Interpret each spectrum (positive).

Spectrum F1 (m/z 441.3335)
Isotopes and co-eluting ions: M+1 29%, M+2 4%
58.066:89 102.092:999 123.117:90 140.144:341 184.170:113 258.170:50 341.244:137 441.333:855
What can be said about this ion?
The ion is C24H45N2O5+. Likely class: Piperidines. (p = 0.99). RT 0.7 min. Energy setting: 27.5.
Peaks: 58.066 C3H8N+; 102.092 C5H12NO+; 123.117 C9H15+; 140.144 C9H18N+; 184.170 C11H22NO+; 258.170 C13H24NO4+ (C11H21NO lost); 341.244 C18H33N2O4+ (C6H12O lost); 441.333 C24H45N2O5+ precursor

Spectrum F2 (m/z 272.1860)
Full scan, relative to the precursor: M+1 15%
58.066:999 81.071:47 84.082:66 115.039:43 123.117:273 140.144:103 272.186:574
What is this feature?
Likely formula C14H25NO4 ([M+H]+, ion C14H26NO4+). Likely class: Fatty Acyls. (p = 0.98). RT 0.8 min. Energy setting: 27.5.
Ranked candidates for C14H25NO4 [M+H]+: COC(=O)CCC(=O)OC1CC(C)(C)NC(C)(C)C1 (25%); CC1(C)CC(OC(=O)CCCC(=O)O)CC(C)(C)N1 (23%); CC(CC(=O)OC1CC(C)(C)NC(C)(C)C1)C(=O)O (4%); other (48%)
Peaks: 58.066 C3H8N+; 81.071 C6H9+ (C8H17NO4 lost); 84.082 C5H10N+ (C9H16O4 lost); 115.039 C5H7O3+ (C9H19NO lost); 123.117 C9H15+ (C5H11NO4 lost); 140.144 C9H18N+ (C5H8O4 lost); 272.186 C14H26NO4+ precursor

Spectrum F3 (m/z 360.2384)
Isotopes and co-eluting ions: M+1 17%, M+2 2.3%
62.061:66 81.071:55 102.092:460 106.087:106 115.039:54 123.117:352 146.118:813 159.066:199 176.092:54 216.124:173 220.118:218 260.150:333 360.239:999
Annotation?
Likely formula C18H33NO6 ([M+H]+, ion C18H34NO6+). (p = 0.96). RT 0.8 min. Energy setting: 27.5.
Ranked candidates for C18H33NO6 [M+H]+: COC(=O)CCC(=O)OC1CC(C)(C)N(OCC(C)(C)O)C(C)(C)C1 (4%); CC(C)(O)CON1C(C)(C)CC(OC(=O)CCCC(=O)O)CC1(C)C (3%); CC1(C)CC(O)CC(C)(C)N1CCOCCOC(=O)CCCC(=O)O (in silico) (3%); other (90%)
Peaks: 62.061 C2H8NO+; 81.071 C6H9+; 102.092 C5H12NO+; 106.087 C4H12NO2+; 115.039 C5H7O3+; 123.117 C9H15+; 146.118 C7H16NO2+; 159.066 C7H11O4+; 176.092 C7H14NO4+ (C11H20O2 lost); 216.124 C10H18NO4+ (C8H16O2 lost); 220.118 C9H18NO5+ (C9H16O lost); 260.150 C12H22NO5+ (C6H12O lost); 360.239 C18H34NO6+ precursor

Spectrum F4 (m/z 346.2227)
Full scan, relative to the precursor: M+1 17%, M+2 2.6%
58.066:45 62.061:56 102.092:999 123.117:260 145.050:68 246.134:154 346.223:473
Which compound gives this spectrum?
Likely formula C17H31NO6 ([M+H]+, ion C17H32NO6+). (p = 0.97). RT 0.8 min. Energy setting: 27.5.
Ranked candidates for C17H31NO6 [M+H]+: CC1(C)CC(OC(=O)CCC(=O)OCCO)CC(C)(C)N1CCO (in silico) (16%); CC1(C)CC(OCCOC(=O)CCC(=O)O)CC(C)(C)N1CCO (in silico) (5%); other (79%)
Peaks: 58.066 C3H8N+; 62.061 C2H8NO+; 102.092 C5H12NO+; 123.117 C9H15+; 145.050 C6H9O4+; 246.134 C11H20NO5+ (C6H12O lost); 346.223 C17H32NO6+ precursor

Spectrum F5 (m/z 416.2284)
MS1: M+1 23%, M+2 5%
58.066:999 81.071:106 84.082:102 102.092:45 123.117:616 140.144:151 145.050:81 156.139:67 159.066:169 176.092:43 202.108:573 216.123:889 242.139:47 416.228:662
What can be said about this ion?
Likely formula C20H33NO8 ([M+H]+, ion C20H34NO8+). (p = 0.91). RT 0.8 min. Energy setting: 27.5.
Peaks: 58.066 C3H8N+; 81.071 C6H9+; 84.082 C5H10N+; 102.092 C5H12NO+; 123.117 C9H15+; 140.144 C9H18N+; 145.050 C6H9O4+; 156.139 C9H18NO+; 159.066 C7H11O4+; 176.092 C7H14NO4+; 202.108 C9H16NO4+; 216.123 C10H18NO4+; 242.139 C12H20NO4+ (C8H14O4 lost); 416.228 C20H34NO8+ precursor

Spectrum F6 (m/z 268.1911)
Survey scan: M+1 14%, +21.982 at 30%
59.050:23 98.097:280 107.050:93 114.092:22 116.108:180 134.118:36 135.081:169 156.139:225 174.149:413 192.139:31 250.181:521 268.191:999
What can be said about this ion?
Likely formula C15H25NO3 ([M+H]+, ion C15H26NO3+). (p = 0.99). RT 0.8 min. Energy setting: 27.5.
Ranked candidates for C15H25NO3 [M+H]+: CC(O)CN(CC(C)O)CC(C)Oc1ccccc1 (in silico) (14%); CC(O)CN(CC(C)O)C(C)COc1ccccc1 (in silico) (5%); other (81%)
Peaks: 59.050 C3H7O+; 98.097 C6H12N+ (C9H14O3 lost); 107.050 C7H7O+ (C8H19NO2 lost); 114.092 C6H12NO+ (C9H14O2 lost); 116.108 C6H14NO+ (C9H12O2 lost); 134.118 C6H16NO2+ (C9H10O lost); 135.081 C9H11O+ (C6H15NO2 lost); 156.139 C9H18NO+ (C6H8O2 lost); 174.149 C9H20NO2+ (C6H6O lost); 192.139 C12H18NO+ (C3H8O2 lost); 250.181 C15H24NO2+ (H2O lost); 268.191 C15H26NO3+ precursor

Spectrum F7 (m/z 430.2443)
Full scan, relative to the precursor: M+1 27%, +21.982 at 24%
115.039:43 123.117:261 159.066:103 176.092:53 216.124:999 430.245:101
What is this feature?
The ion is C21H36NO8+. (p = 0.99). RT 0.8 min. Energy setting: 27.5.
Peaks: 115.039 C5H7O3+; 123.117 C9H15+; 159.066 C7H11O4+; 176.092 C7H14NO4+; 216.124 C10H18NO4+; 430.245 C21H36NO8+ precursor

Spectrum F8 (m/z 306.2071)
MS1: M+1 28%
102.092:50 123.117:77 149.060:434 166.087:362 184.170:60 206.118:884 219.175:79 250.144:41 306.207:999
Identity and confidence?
The ion is C18H28NO3+. (p = 1.00). RT 0.9 min. Energy setting: 27.5.
Peaks: 102.092 C5H12NO+; 123.117 C9H15+ (C9H13NO3 lost); 149.060 C9H9O2+ (C9H19NO lost); 166.087 C9H12NO2+ (C9H16O lost); 184.170 C11H22NO+ (C7H6O2 lost); 206.118 C12H16NO2+ (C6H12O lost); 219.175 C15H23O+ (C3H5NO2 lost); 250.144 C14H20NO3+ (C4H8 lost); 306.207 C18H28NO3+ precursor

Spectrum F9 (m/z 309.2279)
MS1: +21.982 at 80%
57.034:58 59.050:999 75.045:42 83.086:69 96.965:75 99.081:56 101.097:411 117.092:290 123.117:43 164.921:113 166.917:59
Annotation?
Likely formula C15H32O6 ([M+H]+, ion C15H33O6+). (p = 0.97). RT 0.9 min. Energy setting: 27.5.
Peaks: 57.034 C3H5O+; 59.050 C3H7O+; 75.045 C3H7O2+; 83.086 C6H11+; 99.081 C6H11O+; 101.097 C6H13O+; 117.092 C6H13O2+ (C9H20O4 lost); 123.117 C9H15+ (C6H18O6 lost)

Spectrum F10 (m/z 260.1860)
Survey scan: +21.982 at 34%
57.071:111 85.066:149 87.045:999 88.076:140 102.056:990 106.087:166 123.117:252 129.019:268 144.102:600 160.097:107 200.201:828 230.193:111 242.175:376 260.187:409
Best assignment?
Ion formula probably C13H26NO4+. (p = 0.69). RT 0.9 min. Energy setting: 27.5.
Peaks: 57.071 C4H9+; 85.066 C5H9O+ (C8H17NO3 lost); 87.045 C4H7O2+ (C9H19NO2 lost); 88.076 C4H10NO+ (C9H16O3 lost); 102.056 C4H8NO2+ (C9H18O2 lost); 106.087 C4H12NO2+ (C9H14O2 lost); 123.117 C9H15+ (C4H11NO4 lost); 129.019 C5H5O4+ (C8H21N lost); 144.102 C7H14NO2+ (C6H12O2 lost); 160.097 C7H14NO3+ (C6H12O lost); 242.175 C13H24NO3+ (H2O lost); 260.187 C13H26NO4+ precursor

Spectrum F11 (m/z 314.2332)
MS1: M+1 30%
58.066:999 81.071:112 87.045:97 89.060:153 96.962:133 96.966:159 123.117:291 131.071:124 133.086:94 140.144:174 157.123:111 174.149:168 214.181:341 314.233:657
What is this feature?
The ion is C17H32NO4+. (p = 0.99). RT 0.9 min. Energy setting: 27.5.
Peaks: 58.066 C3H8N+; 81.071 C6H9+; 87.045 C4H7O2+; 123.117 C9H15+ (C8H17NO4 lost); 131.071 C6H11O3+ (C11H21NO lost); 140.144 C9H18N+ (C8H14O4 lost); 157.123 C9H17O2+ (C8H15NO2 lost); 174.149 C9H20NO2+ (C8H12O2 lost); 214.181 C12H24NO2+ (C5H8O2 lost); 314.233 C17H32NO4+ precursor

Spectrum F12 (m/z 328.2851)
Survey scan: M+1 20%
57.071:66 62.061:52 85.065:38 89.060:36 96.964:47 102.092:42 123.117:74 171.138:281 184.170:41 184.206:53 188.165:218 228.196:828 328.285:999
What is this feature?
Likely formula C19H37NO3 ([M+H]+, ion C19H38NO3+). (p = 0.94). RT 1.0 min. Energy setting: 27.5.
Peaks: 57.071 C4H9+; 62.061 C2H8NO+; 85.065 C5H9O+; 102.092 C5H12NO+; 123.117 C9H15+; 171.138 C10H19O2+ (C9H19NO lost); 184.170 C11H22NO+ (C8H16O2 lost); 184.206 C12H26N+ (C7H12O3 lost); 188.165 C10H22NO2+ (C9H16O lost); 228.196 C13H26NO2+ (C6H12O lost); 328.285 C19H38NO3+ precursor

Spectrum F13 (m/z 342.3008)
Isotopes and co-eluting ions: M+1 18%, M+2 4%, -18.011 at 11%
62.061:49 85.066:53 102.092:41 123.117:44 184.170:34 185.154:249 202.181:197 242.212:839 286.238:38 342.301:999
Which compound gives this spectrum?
Likely formula C20H39NO3 ([M+H]+, ion C20H40NO3+). (p = 0.96). RT 1.0 min. Energy setting: 27.5.
Ranked candidates for C20H39NO3 [M+H]+: CCCCCCCCC(=O)OCCN1C(C)(C)CC(O)CC1(C)C (in silico) (15%); other (85%)
Peaks: 62.061 C2H8NO+; 85.066 C5H9O+; 102.092 C5H12NO+; 123.117 C9H15+; 184.170 C11H22NO+ (C9H18O2 lost); 185.154 C11H21O2+ (C9H19NO lost); 202.181 C11H24NO2+ (C9H16O lost); 242.212 C14H28NO2+ (C6H12O lost); 286.238 C16H32NO3+ (C4H8 lost); 342.301 C20H40NO3+ precursor

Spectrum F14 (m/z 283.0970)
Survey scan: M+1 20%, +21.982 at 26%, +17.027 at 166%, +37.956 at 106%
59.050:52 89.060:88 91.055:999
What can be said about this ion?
The ion is C17H15O4+. (p = 0.98). RT 1.0 min. Energy setting: 27.5.
Peaks: 59.050 C3H7O+; 91.055 C7H7+ (C10H8O4 lost)

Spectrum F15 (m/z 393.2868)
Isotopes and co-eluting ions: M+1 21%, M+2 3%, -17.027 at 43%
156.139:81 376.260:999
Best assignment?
The ion is C21H37N4O3+. (p = 0.98). RT 1.0 min. Energy setting: 27.5.
Peaks: 156.139 C9H18NO+; 376.260 C21H34N3O3+ (NH3 lost)

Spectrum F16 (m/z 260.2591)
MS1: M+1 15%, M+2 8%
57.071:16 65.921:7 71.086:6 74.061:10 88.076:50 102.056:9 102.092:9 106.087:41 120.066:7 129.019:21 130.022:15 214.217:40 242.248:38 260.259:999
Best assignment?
The ion is C15H34NO2+. (p = 1.00). RT 1.0 min. Energy setting: 27.5.
Peaks: 57.071 C4H9+; 71.086 C5H11+ (C10H23NO2 lost); 214.217 C13H28NO+ (C2H6O lost); 242.248 C15H32NO+ (H2O lost); 260.259 C15H34NO2+ precursor

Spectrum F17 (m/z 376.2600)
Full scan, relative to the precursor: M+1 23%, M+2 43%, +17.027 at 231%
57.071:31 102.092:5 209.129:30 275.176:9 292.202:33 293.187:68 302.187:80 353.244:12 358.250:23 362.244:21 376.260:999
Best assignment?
The ion is C21H34N3O3+. (p = 0.93). RT 1.0 min. Energy setting: 27.5.
Peaks: 57.071 C4H9+; 102.092 C5H12NO+; 209.129 C11H17N2O2+ (C10H17NO lost); 275.176 C16H23N2O2+ (C5H11NO lost); 292.202 C16H26N3O2+ (C5H8O lost); 293.187 C16H25N2O3+ (C5H9N lost); 302.187 C17H24N3O2+ (C4H10O lost); 358.250 C21H32N3O2+ (H2O lost); 362.244 C20H32N3O3+ (CH2 lost); 376.260 C21H34N3O3+ precursor

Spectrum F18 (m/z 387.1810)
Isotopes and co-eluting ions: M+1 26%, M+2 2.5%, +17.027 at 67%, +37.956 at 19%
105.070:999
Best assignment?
The ion is C22H27O6+. (p = 0.99). RT 1.1 min. Energy setting: 27.5.
Peaks: 105.070 C8H9+

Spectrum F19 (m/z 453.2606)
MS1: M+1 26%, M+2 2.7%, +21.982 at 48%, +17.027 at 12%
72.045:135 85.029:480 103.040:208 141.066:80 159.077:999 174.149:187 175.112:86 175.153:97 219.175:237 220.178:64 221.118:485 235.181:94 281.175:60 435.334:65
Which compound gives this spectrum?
Formula C23H36N2O7 ([M+H]+), rings plus double bonds: 7. No structure assigned. RT 1.1 min. Energy setting: 27.5.
Peaks: 72.045 C3H6NO+; 85.029 C4H5O2+; 103.040 C4H7O3+; 141.066 C6H9N2O2+; 159.077 C6H11N2O3+; 174.149 C9H20NO2+; 175.112 C12H15O+; 219.175 C15H23O+; 221.118 C13H17O3+; 235.181 C14H23N2O+; 281.175 C16H25O4+ (C7H12N2O3 lost)

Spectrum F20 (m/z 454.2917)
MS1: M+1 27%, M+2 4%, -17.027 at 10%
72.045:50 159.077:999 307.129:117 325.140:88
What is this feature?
Likely formula C23H36N2O6 ([M+NH4]+, ion C23H40N3O6+). Likely class: Carboxylic acids and derivatives. (p = 0.96). RT 1.1 min. Energy setting: 27.5.
Ranked candidates for C23H36N2O6 [M+NH4]+: CC(C)(C)c1cc(CCC(=O)OCCNC(=O)C(=O)NCCO)cc(C(C)(C)C)c1O (in silico) (23%); other (77%)
Peaks: 72.045 C3H6NO+; 159.077 C6H11N2O3+; 325.140 C15H21N2O6+ (C8H19N lost)

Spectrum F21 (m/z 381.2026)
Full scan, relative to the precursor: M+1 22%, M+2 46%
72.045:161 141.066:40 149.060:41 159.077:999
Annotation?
Likely formula C19H28N2O6 ([M+H]+, ion C19H29N2O6+). (p = 0.77). RT 1.1 min. Energy setting: 27.5.
Peaks: 72.045 C3H6NO+; 141.066 C6H9N2O2+; 149.060 C9H9O2+; 159.077 C6H11N2O3+

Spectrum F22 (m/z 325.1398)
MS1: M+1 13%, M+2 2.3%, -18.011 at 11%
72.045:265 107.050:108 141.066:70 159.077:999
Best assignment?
Likely formula C15H20N2O6 ([M+H]+, ion C15H21N2O6+). (p = 0.85). RT 1.1 min. Energy setting: 27.5.
Peaks: 72.045 C3H6NO+; 107.050 C7H7O+; 141.066 C6H9N2O2+ (C9H12O4 lost); 159.077 C6H11N2O3+ (C9H10O3 lost)

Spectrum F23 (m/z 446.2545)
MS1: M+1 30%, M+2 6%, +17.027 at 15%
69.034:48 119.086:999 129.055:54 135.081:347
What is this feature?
The ion is C25H36NO6+. (p = 1.00). RT 1.1 min. Energy setting: 27.5.
Peaks: 69.034 C4H5O+; 119.086 C9H11+; 129.055 C6H9O3+; 135.081 C9H11O+

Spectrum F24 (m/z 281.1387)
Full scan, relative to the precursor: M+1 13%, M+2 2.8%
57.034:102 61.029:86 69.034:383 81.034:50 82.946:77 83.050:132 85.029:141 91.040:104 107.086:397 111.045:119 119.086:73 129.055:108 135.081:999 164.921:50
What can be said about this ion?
The ion is C15H21O5+. (p = 1.00). RT 1.1 min. Energy setting: 27.5.
Ranked candidates for C15H22O6 [M+H-H2O]+: Cc1ccc(C2OC(CO)C(O)C(C(O)CO)O2)cc1C (27%); Cc1ccc(C2OCC(O)C(C(O)C(O)CO)O2)cc1C (9%); Cc1ccc(C2OCC(O)C(C(O)C(O)CO)O2)c(C)c1 (7%); other (57%)
Peaks: 57.034 C3H5O+; 61.029 C2H5O2+; 69.034 C4H5O+; 81.034 C5H5O+; 83.050 C5H7O+ (C10H14O4 lost); 85.029 C4H5O2+ (C11H16O3 lost); 91.040 C3H7O3+ (C12H14O2 lost); 107.086 C8H11+ (C7H10O5 lost); 111.045 C6H7O2+ (C9H14O3 lost); 119.086 C9H11+ (C6H10O5 lost); 129.055 C6H9O3+ (C9H12O2 lost); 135.081 C9H11O+ (C6H10O4 lost)

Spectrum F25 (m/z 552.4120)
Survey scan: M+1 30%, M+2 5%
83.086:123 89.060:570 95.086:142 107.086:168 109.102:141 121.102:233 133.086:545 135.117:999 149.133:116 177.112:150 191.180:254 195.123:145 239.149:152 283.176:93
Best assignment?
Ion formula probably C28H58NO9+. (p = 0.64). RT 1.2 min. Energy setting: 27.5.
Peaks: 83.086 C6H11+; 89.060 C4H9O2+; 95.086 C7H11+; 107.086 C8H11+; 109.102 C8H13+; 121.102 C9H13+; 133.086 C6H13O3+; 135.117 C10H15+; 149.133 C11H17+; 177.112 C8H17O4+; 191.180 C14H23+; 195.123 C8H19O5+; 239.149 C10H23O6+; 283.176 C12H27O7+

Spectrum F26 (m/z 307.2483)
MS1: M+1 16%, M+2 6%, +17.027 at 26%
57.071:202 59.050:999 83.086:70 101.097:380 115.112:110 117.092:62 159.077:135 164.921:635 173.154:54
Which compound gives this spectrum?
Likely formula C16H34O5 ([M+H]+, ion C16H35O5+). (p = 0.98). RT 1.3 min. Energy setting: 27.5.
Ranked candidates for C16H34O5 [M+H]+: CCCCOCC(C)OCC(C)OCC(C)OCC(C)O (16%); 3-[3-[3-(3-butoxypropoxy)propoxy]propoxy]propan-1-ol, CCCCOCCCOCCCOCCCOCCCO (15%); 2-[2-[2-(2-butoxypropoxy)propoxy]propoxy]propan-1-ol, CCCCOC(C)COC(C)COC(C)COC(C)CO (4%); other (65%)
Peaks: 57.071 C4H9+; 59.050 C3H7O+; 83.086 C6H11+; 101.097 C6H13O+; 115.112 C7H15O+ (C9H20O4 lost); 117.092 C6H13O2+ (C10H22O3 lost); 173.154 C10H21O2+ (C6H14O3 lost)

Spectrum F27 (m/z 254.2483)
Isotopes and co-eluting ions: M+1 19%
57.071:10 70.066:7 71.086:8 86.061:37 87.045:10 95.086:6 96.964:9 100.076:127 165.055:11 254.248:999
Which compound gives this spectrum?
The ion is C16H32NO+. (p = 0.99). RT 1.3 min. Energy setting: 27.5.
Peaks: 57.071 C4H9+ (C12H23NO lost); 70.066 C4H8N+ (C12H24O lost); 71.086 C5H11+ (C11H21NO lost); 86.061 C4H8NO+ (C12H24 lost); 95.086 C7H11+ (C9H21NO lost); 100.076 C5H10NO+ (C11H22 lost); 254.248 C16H32NO+ precursor

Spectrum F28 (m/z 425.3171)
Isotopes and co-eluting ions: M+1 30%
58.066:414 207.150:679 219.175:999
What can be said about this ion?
The ion is C27H41N2O2+. (p = 0.99). RT 1.3 min. Energy setting: 27.5.
Ranked candidates for C27H40N2O2 [M+H]+: CCN(CC(=O)Nc1c(C)cccc1C)Cc1cc(C(C)(C)C)c(O)c(C(C)(C)C)c1 (in silico) (12%); other (88%)
Peaks: 58.066 C3H8N+; 207.150 C12H19N2O+; 219.175 C15H23O+

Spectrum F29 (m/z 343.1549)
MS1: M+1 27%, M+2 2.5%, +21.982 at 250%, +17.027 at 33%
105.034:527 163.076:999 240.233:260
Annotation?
The ion is C20H23O5+. (p = 1.00). RT 1.5 min. Energy setting: 27.5.
Peaks: 105.034 C7H5O+; 163.076 C10H11O2+ (C10H12O3 lost)

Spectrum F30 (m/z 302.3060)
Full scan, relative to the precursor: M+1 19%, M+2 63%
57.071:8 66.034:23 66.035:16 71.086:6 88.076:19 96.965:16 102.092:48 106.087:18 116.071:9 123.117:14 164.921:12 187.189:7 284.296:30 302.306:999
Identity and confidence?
The ion is C18H40NO2+. (p = 1.00). RT 1.7 min. Energy setting: 27.5.
Ranked candidates: stearic acid, CCCCCCCCCCCCCCCCCC(=O)O as [M+NH4]+ (30%); 2,2'-(Tetradecylimino)diethanol, CCCCCCCCCCCCCCN(CCO)CCO as [M+H]+ (30%); other (40%)
Peaks: 57.071 C4H9+; 71.086 C5H11+; 88.076 C4H10NO+; 102.092 C5H12NO+; 106.087 C4H12NO2+ (C14H28 lost); 123.117 C9H15+ (C9H25NO2 lost); 284.296 C18H38NO+ (H2O lost); 302.306 C18H40NO2+ precursor

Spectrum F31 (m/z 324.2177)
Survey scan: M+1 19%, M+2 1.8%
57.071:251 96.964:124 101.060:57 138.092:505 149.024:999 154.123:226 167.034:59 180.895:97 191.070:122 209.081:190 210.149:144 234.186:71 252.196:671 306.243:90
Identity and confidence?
The ion is C18H30NO4+. (p = 1.00). RT 1.8 min. Energy setting: 27.5.
Ranked candidates for C18H26O4 [M+NH4]+: Dipentyl phthalate, CCCCCOC(=O)c1ccccc1C(=O)OCCCCC (14%); other (86%)
Peaks: 57.071 C4H9+; 101.060 C5H9O2+; 138.092 C8H12NO+ (C10H18O3 lost); 149.024 C8H5O3+ (C10H25NO lost); 154.123 C9H16NO+ (C9H14O3 lost); 167.034 C8H7O4+ (C10H23N lost); 209.081 C11H13O4+ (C7H17N lost); 210.149 C12H20NO2+ (C6H10O2 lost); 234.186 C15H24NO+ (C3H6O3 lost); 252.196 C15H26NO2+ (C3H4O2 lost)

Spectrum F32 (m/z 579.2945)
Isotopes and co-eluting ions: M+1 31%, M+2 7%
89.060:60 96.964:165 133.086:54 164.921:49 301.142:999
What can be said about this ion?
The ion is C32H44NaO8+. (p = 0.91). RT 1.9 min. Energy setting: 27.5.
Peaks: 301.142 C16H22NaO4+

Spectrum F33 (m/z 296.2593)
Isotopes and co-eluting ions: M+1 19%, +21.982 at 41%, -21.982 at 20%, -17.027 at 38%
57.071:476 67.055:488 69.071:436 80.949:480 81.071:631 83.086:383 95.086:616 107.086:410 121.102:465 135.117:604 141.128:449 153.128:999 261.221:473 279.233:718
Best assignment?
The ion is C18H34NO2+. (p = 0.97). RT 1.9 min. Energy setting: 27.5.
Peaks: 57.071 C4H9+; 67.055 C5H7+; 69.071 C5H9+; 81.071 C6H9+; 83.086 C6H11+; 95.086 C7H11+; 107.086 C8H11+ (C10H23NO2 lost); 121.102 C9H13+ (C9H21NO2 lost); 135.117 C10H15+ (C8H19NO2 lost); 141.128 C9H17O+ (C9H17NO lost); 153.128 C10H17O+ (C8H17NO lost); 261.221 C18H29O+ (H2O + NH3 lost); 279.233 C18H31O2+ (NH3 lost)

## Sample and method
Species: Homo sapiens
Instrument: Thermo Q Exactive Orbitrap
Clinical group: healthy
Material: adipose tissue
Extract: acetonitrile phase (polar lipids)
This injection: extraction phase: ACN; chromatography: Reversed phase; Thermo Accucore C18 (150 x 2.1mm,2.6um); sample source: Gluteal WAT
Study: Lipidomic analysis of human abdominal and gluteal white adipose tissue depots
